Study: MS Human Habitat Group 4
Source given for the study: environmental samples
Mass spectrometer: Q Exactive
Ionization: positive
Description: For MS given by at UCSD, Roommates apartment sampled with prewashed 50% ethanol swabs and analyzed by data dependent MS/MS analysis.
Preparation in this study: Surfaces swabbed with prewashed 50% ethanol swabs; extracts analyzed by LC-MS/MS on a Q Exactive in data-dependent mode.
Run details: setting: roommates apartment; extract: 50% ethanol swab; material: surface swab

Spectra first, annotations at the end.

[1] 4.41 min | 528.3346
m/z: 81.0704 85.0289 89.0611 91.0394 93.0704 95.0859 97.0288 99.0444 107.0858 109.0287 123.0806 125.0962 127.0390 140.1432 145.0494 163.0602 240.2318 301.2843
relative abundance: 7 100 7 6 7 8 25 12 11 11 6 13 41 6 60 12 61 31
label: [C6H9+] [C4H5O2+] - [C3H7O3+] [C7H9+] [C7H11+] [C5H5O2+] [C5H7O2+] [C8H11+] [C6H5O2+] [C8H11O+] [C8H13O+] [C6H7O3+] - [C6H9O4+] [C6H11O5+] [C15H30NO+] -
[2] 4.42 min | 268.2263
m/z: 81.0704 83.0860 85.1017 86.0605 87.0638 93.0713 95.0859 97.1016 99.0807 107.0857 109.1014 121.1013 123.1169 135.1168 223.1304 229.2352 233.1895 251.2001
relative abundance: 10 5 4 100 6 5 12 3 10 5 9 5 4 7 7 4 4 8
label: [C6H9+ (C10H21NO2 lost)] [C6H11+ (C10H19NO2 lost)] [C6H13+ (C10H17NO2 lost)] [C4H8NO+ (C12H22O lost)] - - [C7H11+ (C9H19NO2 lost)] - [C6H11O+ (C10H19NO lost)] [C8H11+ (C8H19NO2 lost)] [C8H13+ (C8H17NO2 lost)] [C9H13+ (C7H17NO2 lost)] - [C10H15+ (C6H15NO2 lost)] - - [C16H25O+ (H2O + NH3 lost)] [C16H27O2+ (NH3 lost)]
[3] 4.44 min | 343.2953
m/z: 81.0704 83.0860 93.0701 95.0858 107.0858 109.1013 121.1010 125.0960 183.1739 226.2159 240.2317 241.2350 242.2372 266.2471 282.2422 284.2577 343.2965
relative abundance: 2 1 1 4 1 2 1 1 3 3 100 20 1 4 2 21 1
label: - - - - - - - - - - [C15H30NO+ (C4H9NO2 lost)] - - [C17H32NO+ (C2H7NO2 lost)] - [C17H34NO2+ (C2H5NO lost)] [C19H39N2O3+ precursor]
[4] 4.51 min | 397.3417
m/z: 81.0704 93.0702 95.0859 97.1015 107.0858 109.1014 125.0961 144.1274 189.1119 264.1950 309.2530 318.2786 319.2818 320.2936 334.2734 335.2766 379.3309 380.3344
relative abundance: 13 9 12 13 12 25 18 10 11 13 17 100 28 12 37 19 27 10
label: [C6H9+] [C7H9+] [C7H11+] [C7H13+] [C8H11+] [C8H13+] [C8H13O+] - - - [C18H33N2O2+ (C5H12O lost)] [C21H36NO+ (C2H9NO2 lost)] - [C21H38NO+ (C2H7NO2 lost)] [C21H36NO2+ (C2H9NO lost)] - [C23H43N2O2+ (H2O lost)] -
[5] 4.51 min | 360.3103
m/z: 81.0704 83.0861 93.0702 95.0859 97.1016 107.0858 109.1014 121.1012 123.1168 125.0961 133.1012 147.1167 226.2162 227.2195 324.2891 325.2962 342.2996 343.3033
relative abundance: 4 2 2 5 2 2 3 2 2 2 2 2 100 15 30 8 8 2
label: [C6H9+] - - [C7H11+] - - - - - - - - [C14H28NO+ (C6H14O3 lost)] - [C20H38NO2+ (2 H2O lost)] - [C20H40NO3+ (H2O lost)] -
[6] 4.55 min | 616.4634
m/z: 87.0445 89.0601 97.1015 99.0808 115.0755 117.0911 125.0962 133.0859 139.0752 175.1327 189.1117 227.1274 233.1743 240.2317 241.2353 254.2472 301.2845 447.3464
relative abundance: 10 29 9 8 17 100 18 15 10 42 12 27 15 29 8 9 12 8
label: [C4H7O2+] [C4H9O2+] [C7H13+] [C6H11O+] [C6H11O2+] [C6H13O2+] [C8H13O+] [C6H13O3+] [C8H11O2+] [C9H19O3+] [C9H17O4+] [C12H19O4+] [C12H25O4+] [C15H30NO+] - [C16H32NO+] - -
[7] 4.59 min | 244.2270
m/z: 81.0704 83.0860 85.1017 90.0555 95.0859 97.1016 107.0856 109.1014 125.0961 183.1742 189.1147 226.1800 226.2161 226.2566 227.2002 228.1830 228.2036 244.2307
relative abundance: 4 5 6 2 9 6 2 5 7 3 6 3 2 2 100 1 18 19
label: [C6H9+ (C8H21NO2 lost)] [C6H11+ (C8H19NO2 lost)] [C6H13+ (C8H17NO2 lost)] - [C7H11+ (C7H19NO2 lost)] [C7H13+ (C7H17NO2 lost)] - [C8H13+ (C6H17NO2 lost)] [C8H13O+ (C6H17NO lost)] - - - - - [C14H27O2+ (NH3 lost)] - - -
[8] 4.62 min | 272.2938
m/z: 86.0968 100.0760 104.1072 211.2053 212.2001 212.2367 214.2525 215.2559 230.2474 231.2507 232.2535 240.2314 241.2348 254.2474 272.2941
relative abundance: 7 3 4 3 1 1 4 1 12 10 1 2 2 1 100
label: [C5H12N+ (C12H26O lost)] - [C5H14NO+ (C12H24 lost)] - - [C14H30N+ (C3H8O lost)] [C14H32N+ (C3H6O lost)] - [C14H32NO+ (C3H6 lost)] - - - - - [C17H38NO+ precursor]

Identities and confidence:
1 (528.3346): Composition C24H50NO11+; not identified further.
2 (268.2263): Composition C16H30NO2+; not identified further.
3 (343.2953): Composition C19H39N2O3+; not identified further. Likely class: Carboxylic acids and derivatives.
4 (397.3417): Best ion formula, uncertain: C23H45N2O3+.
5 (360.3103): Composition C20H42NO4+; not identified further.
6 (616.4634): Composition C30H66NO11+; not identified further. Likely class: Organooxygen compounds.
7 (244.2270): Composition C14H30NO2+; not identified further. Likely class: Organonitrogen compounds.
8 (272.2938): Composition C17H38NO+; not identified further.
Possible structures for C17H38NO [M]+ (probability): dodecyl-(2-hydroxypropyl)-dimethylazanium, CCCCCCCCCCCC[N+](C)(C)CC(C)O, p=10%; dodecyl-(3-hydroxypropyl)-dimethylazanium, CCCCCCCCCCCC[N+](C)(C)CCCO, p=3%; none of these, p=87%
